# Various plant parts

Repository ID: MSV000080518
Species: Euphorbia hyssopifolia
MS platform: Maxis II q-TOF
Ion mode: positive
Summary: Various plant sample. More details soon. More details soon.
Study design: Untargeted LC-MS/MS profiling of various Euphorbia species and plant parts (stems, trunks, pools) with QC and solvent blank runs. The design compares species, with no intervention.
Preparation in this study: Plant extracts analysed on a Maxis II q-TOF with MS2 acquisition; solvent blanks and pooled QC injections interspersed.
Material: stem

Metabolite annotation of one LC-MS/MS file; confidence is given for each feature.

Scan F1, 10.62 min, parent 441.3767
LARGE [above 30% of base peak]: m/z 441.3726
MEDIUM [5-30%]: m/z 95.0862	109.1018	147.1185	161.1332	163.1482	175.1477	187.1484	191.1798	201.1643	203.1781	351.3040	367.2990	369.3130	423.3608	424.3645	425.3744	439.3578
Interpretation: Composition C30H49O2+; not identified further. Estimated probability 1.00.
Assigned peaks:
m/z 441.3726 precursor
m/z 423.3608 C30H47O+ loss of H2O
m/z 367.2990 C26H39O+ loss of C4H10O
m/z 351.3040 C26H39+ loss of C4H10O2
m/z 201.1643 C15H21+
m/z 191.1798 C14H23+
m/z 187.1484 C14H19+
m/z 175.1477 C13H19+
m/z 161.1332 C12H17+
m/z 109.1018 C8H13+
m/z 95.0862 C7H11+

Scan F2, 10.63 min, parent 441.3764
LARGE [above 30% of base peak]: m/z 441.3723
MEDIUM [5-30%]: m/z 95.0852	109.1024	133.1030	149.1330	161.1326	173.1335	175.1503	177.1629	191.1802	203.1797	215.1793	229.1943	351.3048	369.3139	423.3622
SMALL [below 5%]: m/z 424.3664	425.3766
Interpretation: Composition C30H49O2+; not identified further. Class: Prenol lipids. Estimated probability 1.00.
Assigned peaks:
m/z 441.3723 precursor
m/z 423.3622 C30H47O+ loss of H2O
m/z 369.3139 C26H41O+ loss of C4H8O
m/z 351.3048 C26H39+ loss of C4H10O2
m/z 229.1943 C17H25+
m/z 215.1793 C16H23+
m/z 191.1802 C14H23+
m/z 177.1629 C13H21+
m/z 161.1326 C12H17+
m/z 95.0852 C7H11+

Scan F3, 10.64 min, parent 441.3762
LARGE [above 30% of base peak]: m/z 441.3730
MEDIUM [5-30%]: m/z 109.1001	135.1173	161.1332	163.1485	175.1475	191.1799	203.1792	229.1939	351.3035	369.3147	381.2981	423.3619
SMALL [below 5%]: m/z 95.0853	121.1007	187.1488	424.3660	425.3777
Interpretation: Composition C30H49O2+; not identified further. Estimated probability 1.00.
Assigned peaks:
m/z 441.3730 precursor
m/z 423.3619 C30H47O+ loss of H2O
m/z 369.3147 C26H41O+ loss of C4H8O
m/z 351.3035 C26H39+ loss of C4H10O2
m/z 191.1799 C14H23+
m/z 187.1488 C14H19+
m/z 175.1475 C13H19+
m/z 161.1332 C12H17+
m/z 95.0853 C7H11+

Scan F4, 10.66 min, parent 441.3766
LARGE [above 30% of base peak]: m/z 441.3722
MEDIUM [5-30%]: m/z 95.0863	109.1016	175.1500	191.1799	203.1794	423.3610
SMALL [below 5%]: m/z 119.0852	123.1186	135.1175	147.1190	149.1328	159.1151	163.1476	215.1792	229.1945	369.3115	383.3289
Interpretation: Composition C30H49O2+; not identified further. Estimated probability 1.00.
Assigned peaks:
m/z 441.3722 precursor
m/z 423.3610 C30H47O+ loss of H2O
m/z 383.3289 C27H43O+ loss of C3H6O
m/z 229.1945 C17H25+
m/z 215.1792 C16H23+
m/z 191.1799 C14H23+
m/z 119.0852 C9H11+
m/z 109.1016 C8H13+
m/z 95.0863 C7H11+

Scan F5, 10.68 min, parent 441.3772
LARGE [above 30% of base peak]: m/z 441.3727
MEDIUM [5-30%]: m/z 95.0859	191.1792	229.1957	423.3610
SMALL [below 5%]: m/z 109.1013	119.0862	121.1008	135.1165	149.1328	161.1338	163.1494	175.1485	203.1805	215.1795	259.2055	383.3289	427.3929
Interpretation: Composition C30H49O2+; not identified further. Class: Prenol lipids. Estimated probability 1.00.
Assigned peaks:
m/z 441.3727 precursor
m/z 423.3610 C30H47O+ loss of H2O
m/z 383.3289 C27H43O+ loss of C3H6O
m/z 259.2055 C18H27O+
m/z 229.1957 C17H25+
m/z 215.1795 C16H23+
m/z 191.1792 C14H23+
m/z 175.1485 C13H19+
m/z 119.0862 C9H11+
m/z 109.1013 C8H13+
m/z 95.0859 C7H11+

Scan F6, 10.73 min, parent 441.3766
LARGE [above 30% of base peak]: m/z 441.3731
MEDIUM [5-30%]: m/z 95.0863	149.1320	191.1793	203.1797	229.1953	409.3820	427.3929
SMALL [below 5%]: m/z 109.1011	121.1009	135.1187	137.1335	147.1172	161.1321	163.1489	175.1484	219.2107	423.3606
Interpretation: Composition C30H49O2+; not identified further. Estimated probability 1.00.
Assigned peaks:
m/z 441.3731 precursor
m/z 423.3606 C30H47O+ loss of H2O
m/z 229.1953 C17H25+
m/z 219.2107 C16H27+
m/z 191.1793 C14H23+
m/z 175.1484 C13H19+
m/z 161.1321 C12H17+
m/z 109.1011 C8H13+
m/z 95.0863 C7H11+

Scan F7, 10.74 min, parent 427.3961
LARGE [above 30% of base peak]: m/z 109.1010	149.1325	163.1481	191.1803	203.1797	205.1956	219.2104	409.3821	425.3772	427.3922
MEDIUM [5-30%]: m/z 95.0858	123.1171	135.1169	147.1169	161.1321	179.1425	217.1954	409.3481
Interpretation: Composition C30H51O+; not identified further. Class: Prenol lipids. Estimated probability 1.00.
Assigned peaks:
m/z 427.3922 precursor
m/z 409.3821 C30H49+ loss of H2O
m/z 219.2104 C16H27+
m/z 217.1954 C16H25+
m/z 205.1956 C15H25+
m/z 191.1803 C14H23+
m/z 179.1425 C12H19O+
m/z 161.1321 C12H17+
m/z 109.1010 C8H13+
m/z 95.0858 C7H11+

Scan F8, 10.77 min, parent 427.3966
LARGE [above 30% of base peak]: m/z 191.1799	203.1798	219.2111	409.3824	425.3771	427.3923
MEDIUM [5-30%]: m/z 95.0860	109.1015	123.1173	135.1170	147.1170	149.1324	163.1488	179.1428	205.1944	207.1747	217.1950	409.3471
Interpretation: Composition C30H51O+; not identified further. Class: Prenol lipids. Estimated probability 1.00.
Assigned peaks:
m/z 427.3923 precursor
m/z 409.3824 C30H49+ loss of H2O
m/z 219.2111 C16H27+
m/z 217.1950 C16H25+
m/z 207.1747 C14H23O+
m/z 205.1944 C15H25+
m/z 191.1799 C14H23+
m/z 179.1428 C12H19O+
m/z 109.1015 C8H13+
m/z 95.0860 C7H11+

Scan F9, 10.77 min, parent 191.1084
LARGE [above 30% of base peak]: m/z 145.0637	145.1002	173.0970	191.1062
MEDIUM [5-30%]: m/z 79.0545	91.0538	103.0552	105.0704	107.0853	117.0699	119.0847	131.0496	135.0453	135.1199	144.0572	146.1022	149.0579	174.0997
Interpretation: Composition C12H15O2+; not identified further. Possibly formed in the source. Estimated probability 0.94.
Assigned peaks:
m/z 191.1062 precursor
m/z 173.0970 C12H13O+ loss of H2O
m/z 145.1002 C11H13+ loss of CH2O2
m/z 131.0496 C9H7O+ loss of C3H8O
m/z 119.0847 C9H11+ loss of C3H4O2
m/z 117.0699 C9H9+ loss of C3H6O2
m/z 107.0853 C8H11+ loss of C4H4O2
m/z 105.0704 C8H9+ loss of C4H6O2
m/z 91.0538 C7H7+
m/z 79.0545 C6H7+

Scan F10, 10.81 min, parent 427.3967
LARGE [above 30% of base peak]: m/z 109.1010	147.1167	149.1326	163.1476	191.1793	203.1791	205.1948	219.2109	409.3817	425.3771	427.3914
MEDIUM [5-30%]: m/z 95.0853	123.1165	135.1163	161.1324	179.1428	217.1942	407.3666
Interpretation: Composition C30H51O+; not identified further. Class: Prenol lipids. Estimated probability 1.00.
Assigned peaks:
m/z 427.3914 precursor
m/z 409.3817 C30H49+ loss of H2O
m/z 219.2109 C16H27+
m/z 217.1942 C16H25+
m/z 205.1948 C15H25+
m/z 191.1793 C14H23+
m/z 179.1428 C12H19O+
m/z 161.1324 C12H17+
m/z 109.1010 C8H13+
m/z 95.0853 C7H11+

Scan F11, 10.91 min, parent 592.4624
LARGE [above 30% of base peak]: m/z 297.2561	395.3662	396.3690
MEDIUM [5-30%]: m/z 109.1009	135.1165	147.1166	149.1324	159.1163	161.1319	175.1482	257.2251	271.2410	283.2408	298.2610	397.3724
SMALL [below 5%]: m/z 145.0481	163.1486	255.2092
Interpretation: [M+NH4]+ of C35H58O6: Stigmasterol glucoside, CCC(C=CC(C)C1CCC2C3CC=C4CC(OC5OC(CO)C(O)C(O)C5O)CCC4(C)C3CCC12C)C(C)C, or an isomer much like it. Estimated probability 1.00.
Assigned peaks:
m/z 395.3662 C29H47+
m/z 283.2408 C21H31+
m/z 271.2410 C20H31+
m/z 257.2251 C19H29+
m/z 175.1482 C13H19+
m/z 161.1319 C12H17+
m/z 159.1163 C12H15+
m/z 109.1009 C8H13+
Chance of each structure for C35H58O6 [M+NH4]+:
Stigmasterol glucoside, CCC(C=CC(C)C1CCC2C3CC=C4CC(OC5OC(CO)C(O)C(O)C5O)CCC4(C)C3CCC12C)C(C)C: 0.42
none of these: 0.58

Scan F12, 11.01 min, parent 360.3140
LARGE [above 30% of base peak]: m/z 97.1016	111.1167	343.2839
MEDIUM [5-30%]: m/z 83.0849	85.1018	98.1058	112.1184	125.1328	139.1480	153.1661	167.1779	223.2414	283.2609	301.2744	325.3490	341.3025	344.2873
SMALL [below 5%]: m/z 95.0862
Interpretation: Composition C20H42NO4+; not identified further. Estimated probability 1.00.
Assigned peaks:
m/z 343.2839 C20H39O4+ loss of NH3
m/z 301.2744 C18H37O3+ loss of C2H5NO
m/z 223.2414 C16H31+
m/z 139.1480 C10H19+
m/z 125.1328 C9H17+
m/z 111.1167 C8H15+
m/z 97.1016 C7H13+
m/z 95.0862 C7H11+
m/z 85.1018 C6H13+
m/z 83.0849 C6H11+

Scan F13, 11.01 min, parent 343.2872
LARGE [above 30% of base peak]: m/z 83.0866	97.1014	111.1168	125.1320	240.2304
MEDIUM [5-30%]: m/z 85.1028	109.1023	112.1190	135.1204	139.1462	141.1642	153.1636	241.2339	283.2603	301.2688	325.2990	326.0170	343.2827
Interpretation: Ion C20H39O4+, likely [M+H]+ of C20H38O4; structure open. Estimated probability 0.95.
Assigned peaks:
m/z 343.2827 precursor
m/z 153.1636 C11H21+
m/z 141.1642 C10H21+
m/z 125.1320 C9H17+
m/z 111.1168 C8H15+
m/z 97.1014 C7H13+

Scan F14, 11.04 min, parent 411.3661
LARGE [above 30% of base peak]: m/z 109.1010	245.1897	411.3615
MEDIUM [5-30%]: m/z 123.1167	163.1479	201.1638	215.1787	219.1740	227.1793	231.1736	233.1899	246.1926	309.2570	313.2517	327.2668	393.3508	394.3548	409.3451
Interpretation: Composition C29H47O+; not identified further. Class: Steroids and steroid derivatives. Estimated probability 1.00.
Assigned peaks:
m/z 411.3615 precursor
m/z 393.3508 C29H45+ loss of H2O
m/z 327.2668 C23H35O+ loss of C6H12
m/z 313.2517 C22H33O+ loss of C7H14
m/z 309.2570 C23H33+
m/z 245.1897 C17H25O+
m/z 233.1899 C16H25O+
m/z 231.1736 C16H23O+
m/z 227.1793 C17H23+
m/z 219.1740 C15H23O+
m/z 215.1787 C16H23+
m/z 201.1638 C15H21+
m/z 109.1010 C8H13+

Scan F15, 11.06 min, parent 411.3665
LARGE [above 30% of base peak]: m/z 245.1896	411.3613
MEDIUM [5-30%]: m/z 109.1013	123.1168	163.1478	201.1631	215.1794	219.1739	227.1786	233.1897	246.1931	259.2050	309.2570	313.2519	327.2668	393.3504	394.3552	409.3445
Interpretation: Composition C29H47O+; not identified further. Class: Steroids and steroid derivatives. Estimated probability 1.00.
Assigned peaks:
m/z 411.3613 precursor
m/z 393.3504 C29H45+ loss of H2O
m/z 327.2668 C23H35O+ loss of C6H12
m/z 313.2519 C22H33O+ loss of C7H14
m/z 309.2570 C23H33+
m/z 259.2050 C18H27O+
m/z 245.1896 C17H25O+
m/z 233.1897 C16H25O+
m/z 227.1786 C17H23+
m/z 219.1739 C15H23O+
m/z 215.1794 C16H23+
m/z 201.1631 C15H21+
m/z 109.1013 C8H13+

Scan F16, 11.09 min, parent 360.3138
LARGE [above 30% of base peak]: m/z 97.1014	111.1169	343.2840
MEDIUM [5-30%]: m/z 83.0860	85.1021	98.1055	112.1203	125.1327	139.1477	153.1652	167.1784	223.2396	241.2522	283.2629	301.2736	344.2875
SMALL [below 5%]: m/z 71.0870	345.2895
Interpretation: Ion C20H42NO4+, likely [M+NH4]+ of C20H38O4; structure open. Estimated probability 0.98.
Assigned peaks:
m/z 343.2840 C20H39O4+ loss of NH3
m/z 301.2736 C18H37O3+ loss of C2H5NO
m/z 283.2629 C18H35O2+ loss of C2H7NO2
m/z 241.2522 C16H33O+
m/z 167.1784 C12H23+
m/z 139.1477 C10H19+
m/z 125.1327 C9H17+
m/z 111.1169 C8H15+
m/z 97.1014 C7H13+
m/z 85.1021 C6H13+
m/z 83.0860 C6H11+

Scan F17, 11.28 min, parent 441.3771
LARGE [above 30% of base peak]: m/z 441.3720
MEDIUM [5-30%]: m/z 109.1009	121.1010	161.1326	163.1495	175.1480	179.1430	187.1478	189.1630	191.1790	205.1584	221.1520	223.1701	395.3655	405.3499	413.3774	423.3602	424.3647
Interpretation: Composition C30H49O2+; not identified further. Class: Prenol lipids. Estimated probability 1.00.
Assigned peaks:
m/z 441.3720 precursor
m/z 423.3602 C30H47O+ loss of H2O
m/z 413.3774 C29H49O+ loss of CO
m/z 405.3499 C30H45+ loss of 2 H2O
m/z 395.3655 C29H47+ loss of CH2O2
m/z 223.1701 C14H23O2+
m/z 205.1584 C14H21O+
m/z 191.1790 C14H23+
m/z 189.1630 C14H21+
m/z 187.1478 C14H19+
m/z 179.1430 C12H19O+
m/z 175.1480 C13H19+
m/z 161.1326 C12H17+
m/z 109.1009 C8H13+

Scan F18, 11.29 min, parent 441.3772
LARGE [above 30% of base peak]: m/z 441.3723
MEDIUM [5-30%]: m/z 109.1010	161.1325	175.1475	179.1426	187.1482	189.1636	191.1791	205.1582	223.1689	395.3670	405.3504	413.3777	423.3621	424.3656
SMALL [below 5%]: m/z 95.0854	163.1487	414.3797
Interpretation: Composition C30H49O2+; not identified further. Class: Prenol lipids. Estimated probability 1.00.
Assigned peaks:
m/z 441.3723 precursor
m/z 423.3621 C30H47O+ loss of H2O
m/z 413.3777 C29H49O+ loss of CO
m/z 405.3504 C30H45+ loss of 2 H2O
m/z 395.3670 C29H47+ loss of CH2O2
m/z 223.1689 C14H23O2+
m/z 205.1582 C14H21O+
m/z 191.1791 C14H23+
m/z 189.1636 C14H21+
m/z 187.1482 C14H19+
m/z 179.1426 C12H19O+
m/z 175.1475 C13H19+
m/z 161.1325 C12H17+
m/z 109.1010 C8H13+
m/z 95.0854 C7H11+

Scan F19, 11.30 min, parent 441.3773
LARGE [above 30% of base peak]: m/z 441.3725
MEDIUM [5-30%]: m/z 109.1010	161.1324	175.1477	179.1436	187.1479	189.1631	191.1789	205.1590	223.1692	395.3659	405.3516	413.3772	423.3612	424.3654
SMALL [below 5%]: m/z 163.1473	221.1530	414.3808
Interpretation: Composition C30H49O2+; not identified further. Class: Prenol lipids. Estimated probability 1.00.
Assigned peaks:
m/z 441.3725 precursor
m/z 423.3612 C30H47O+ loss of H2O
m/z 413.3772 C29H49O+ loss of CO
m/z 405.3516 C30H45+ loss of 2 H2O
m/z 395.3659 C29H47+ loss of CH2O2
m/z 223.1692 C14H23O2+
m/z 221.1530 C14H21O2+
m/z 205.1590 C14H21O+
m/z 191.1789 C14H23+
m/z 189.1631 C14H21+
m/z 187.1479 C14H19+
m/z 179.1436 C12H19O+
m/z 175.1477 C13H19+
m/z 161.1324 C12H17+
m/z 109.1010 C8H13+

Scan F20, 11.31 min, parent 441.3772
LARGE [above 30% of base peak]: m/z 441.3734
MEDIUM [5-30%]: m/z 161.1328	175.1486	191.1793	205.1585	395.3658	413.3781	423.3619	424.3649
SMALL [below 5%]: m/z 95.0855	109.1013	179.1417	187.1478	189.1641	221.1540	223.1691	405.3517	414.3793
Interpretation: Composition C30H49O2+; not identified further. Class: Prenol lipids. Estimated probability 1.00.
Assigned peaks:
m/z 441.3734 precursor
m/z 423.3619 C30H47O+ loss of H2O
m/z 413.3781 C29H49O+ loss of CO
m/z 405.3517 C30H45+ loss of 2 H2O
m/z 395.3658 C29H47+ loss of CH2O2
m/z 223.1691 C14H23O2+
m/z 221.1540 C14H21O2+
m/z 205.1585 C14H21O+
m/z 191.1793 C14H23+
m/z 189.1641 C14H21+
m/z 187.1478 C14H19+
m/z 175.1486 C13H19+
m/z 161.1328 C12H17+
m/z 109.1013 C8H13+
m/z 95.0855 C7H11+

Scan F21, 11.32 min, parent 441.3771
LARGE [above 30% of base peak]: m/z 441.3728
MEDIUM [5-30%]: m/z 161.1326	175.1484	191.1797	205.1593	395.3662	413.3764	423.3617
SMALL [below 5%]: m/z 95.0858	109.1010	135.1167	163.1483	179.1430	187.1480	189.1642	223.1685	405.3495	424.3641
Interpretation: Composition C30H49O2+; not identified further. Class: Prenol lipids. Estimated probability 1.00.
Assigned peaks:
m/z 441.3728 precursor
m/z 423.3617 C30H47O+ loss of H2O
m/z 413.3764 C29H49O+ loss of CO
m/z 405.3495 C30H45+ loss of 2 H2O
m/z 395.3662 C29H47+ loss of CH2O2
m/z 223.1685 C14H23O2+
m/z 205.1593 C14H21O+
m/z 191.1797 C14H23+
m/z 189.1642 C14H21+
m/z 187.1480 C14H19+
m/z 179.1430 C12H19O+
m/z 175.1484 C13H19+
m/z 161.1326 C12H17+
m/z 109.1010 C8H13+
m/z 95.0858 C7H11+

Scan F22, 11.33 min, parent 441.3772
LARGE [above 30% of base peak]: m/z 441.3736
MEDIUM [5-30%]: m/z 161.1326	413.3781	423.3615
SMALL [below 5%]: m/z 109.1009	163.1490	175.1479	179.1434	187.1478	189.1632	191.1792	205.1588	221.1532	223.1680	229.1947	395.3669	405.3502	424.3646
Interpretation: Composition C30H49O2+; not identified further. Class: Prenol lipids. Estimated probability 1.00.
Assigned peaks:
m/z 441.3736 precursor
m/z 423.3615 C30H47O+ loss of H2O
m/z 413.3781 C29H49O+ loss of CO
m/z 405.3502 C30H45+ loss of 2 H2O
m/z 395.3669 C29H47+ loss of CH2O2
m/z 229.1947 C17H25+
m/z 221.1532 C14H21O2+
m/z 205.1588 C14H21O+
m/z 191.1792 C14H23+
m/z 189.1632 C14H21+
m/z 187.1478 C14H19+
m/z 179.1434 C12H19O+
m/z 175.1479 C13H19+
m/z 161.1326 C12H17+
m/z 109.1009 C8H13+

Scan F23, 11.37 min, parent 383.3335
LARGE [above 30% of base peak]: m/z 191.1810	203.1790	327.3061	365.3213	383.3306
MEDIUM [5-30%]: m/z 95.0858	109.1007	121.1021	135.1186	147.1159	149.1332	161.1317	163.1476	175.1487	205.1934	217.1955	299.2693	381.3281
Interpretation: Composition C27H43O+; not identified further. Estimated probability 1.00.
Assigned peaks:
m/z 365.3213 C27H41+ loss of H2O
m/z 327.3061 C24H39+ loss of C3H4O
m/z 217.1955 C16H25+
m/z 175.1487 C13H19+
m/z 161.1317 C12H17+
m/z 109.1007 C8H13+
m/z 95.0858 C7H11+

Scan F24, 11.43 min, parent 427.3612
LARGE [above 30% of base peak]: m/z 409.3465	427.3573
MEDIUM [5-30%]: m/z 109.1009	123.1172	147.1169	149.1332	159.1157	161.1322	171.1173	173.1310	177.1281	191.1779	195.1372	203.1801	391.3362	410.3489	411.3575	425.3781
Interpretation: Composition C29H47O2+; not identified further. Class: Steroids and steroid derivatives. Estimated probability 0.97.
Assigned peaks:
m/z 427.3573 precursor
m/z 409.3465 C29H45O+ loss of H2O
m/z 391.3362 C29H43+ loss of 2 H2O
m/z 195.1372 C12H19O2+
m/z 177.1281 C12H17O+
m/z 171.1173 C13H15+
m/z 161.1322 C12H17+
m/z 109.1009 C8H13+

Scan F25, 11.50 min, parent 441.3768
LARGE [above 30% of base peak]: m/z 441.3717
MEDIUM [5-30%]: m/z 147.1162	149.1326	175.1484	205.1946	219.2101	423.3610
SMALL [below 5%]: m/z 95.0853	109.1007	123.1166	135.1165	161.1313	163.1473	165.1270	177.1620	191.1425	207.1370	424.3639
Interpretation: Composition C30H49O2+; not identified further. Estimated probability 1.00.
Assigned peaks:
m/z 441.3717 precursor
m/z 423.3610 C30H47O+ loss of H2O
m/z 219.2101 C16H27+
m/z 207.1370 C13H19O2+
m/z 205.1946 C15H25+
m/z 191.1425 C13H19O+
m/z 175.1484 C13H19+
m/z 165.1270 C11H17O+
m/z 109.1007 C8H13+
m/z 95.0853 C7H11+

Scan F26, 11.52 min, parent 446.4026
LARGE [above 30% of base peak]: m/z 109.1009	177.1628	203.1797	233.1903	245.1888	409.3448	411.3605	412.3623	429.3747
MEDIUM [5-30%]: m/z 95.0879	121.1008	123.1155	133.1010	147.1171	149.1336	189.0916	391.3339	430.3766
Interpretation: Ion C29H52NO2+, likely [M+NH4]+ of C29H48O2; structure open. Estimated probability 0.97.
Assigned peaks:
m/z 429.3747 C29H49O2+ loss of NH3
m/z 411.3605 C29H47O+ loss of H2O + NH3
m/z 245.1888 C17H25O+
m/z 233.1903 C16H25O+
m/z 189.0916 C12H13O2+
m/z 177.1628 C13H21+
m/z 133.1010 C10H13+
m/z 109.1009 C8H13+

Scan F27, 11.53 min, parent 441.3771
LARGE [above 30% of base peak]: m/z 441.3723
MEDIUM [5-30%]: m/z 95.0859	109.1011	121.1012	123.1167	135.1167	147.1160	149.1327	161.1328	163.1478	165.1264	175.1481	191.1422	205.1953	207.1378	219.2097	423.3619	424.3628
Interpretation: Composition C30H49O2+; not identified further. Estimated probability 1.00.
Assigned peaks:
m/z 441.3723 precursor
m/z 423.3619 C30H47O+ loss of H2O
m/z 219.2097 C16H27+
m/z 207.1378 C13H19O2+
m/z 205.1953 C15H25+
m/z 191.1422 C13H19O+
m/z 175.1481 C13H19+
m/z 165.1264 C11H17O+
m/z 161.1328 C12H17+
m/z 109.1011 C8H13+
m/z 95.0859 C7H11+

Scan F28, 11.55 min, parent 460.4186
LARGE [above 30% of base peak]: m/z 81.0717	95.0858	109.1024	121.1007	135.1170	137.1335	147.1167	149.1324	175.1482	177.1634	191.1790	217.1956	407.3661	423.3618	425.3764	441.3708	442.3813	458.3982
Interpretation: Ion C30H54NO2+, likely [M+NH4]+ of C30H50O2; structure open. Class: Prenol lipids. Estimated probability 0.92.
Assigned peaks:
m/z 442.3813 C30H50O2+•
m/z 425.3764 C30H49O+ loss of H2O + NH3
m/z 407.3661 C30H47+ loss of 2 H2O + NH3
m/z 217.1956 C16H25+
m/z 191.1790 C14H23+
m/z 177.1634 C13H21+
m/z 175.1482 C13H19+
m/z 95.0858 C7H11+
Chance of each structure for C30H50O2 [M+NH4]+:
diepoxysqualene, CC(=CCCC=C(C)CCC=C(C)CCC1OC1(C)C)CCC=C(C)CCC1OC1(C)C: 0.10
CC(=CCCC=C(C)CCC1OC1(C)C)CCC=C(C)CCC=C(C)CCC1OC1(C)C: 0.04
Lup-20(29)-ene-2alpha,3beta-diol, C=C(C)C1CCC2(C)CCC3(C)C(CCC4C5(C)CC(O)C(O)C(C)(C)C5CCC43C)C12: 0.03
none of these: 0.83

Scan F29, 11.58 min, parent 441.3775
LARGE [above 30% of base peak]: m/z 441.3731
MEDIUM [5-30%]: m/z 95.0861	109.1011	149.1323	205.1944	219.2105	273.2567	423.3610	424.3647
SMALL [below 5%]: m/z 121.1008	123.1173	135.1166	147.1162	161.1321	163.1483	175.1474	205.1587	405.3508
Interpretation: Composition C30H49O2+; not identified further. Estimated probability 1.00.
Assigned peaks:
m/z 441.3731 precursor
m/z 423.3610 C30H47O+ loss of H2O
m/z 405.3508 C30H45+ loss of 2 H2O
m/z 273.2567 C20H33+
m/z 219.2105 C16H27+
m/z 205.1944 C15H25+
m/z 205.1587 C14H21O+
m/z 175.1474 C13H19+
m/z 161.1321 C12H17+
m/z 109.1011 C8H13+
m/z 95.0861 C7H11+
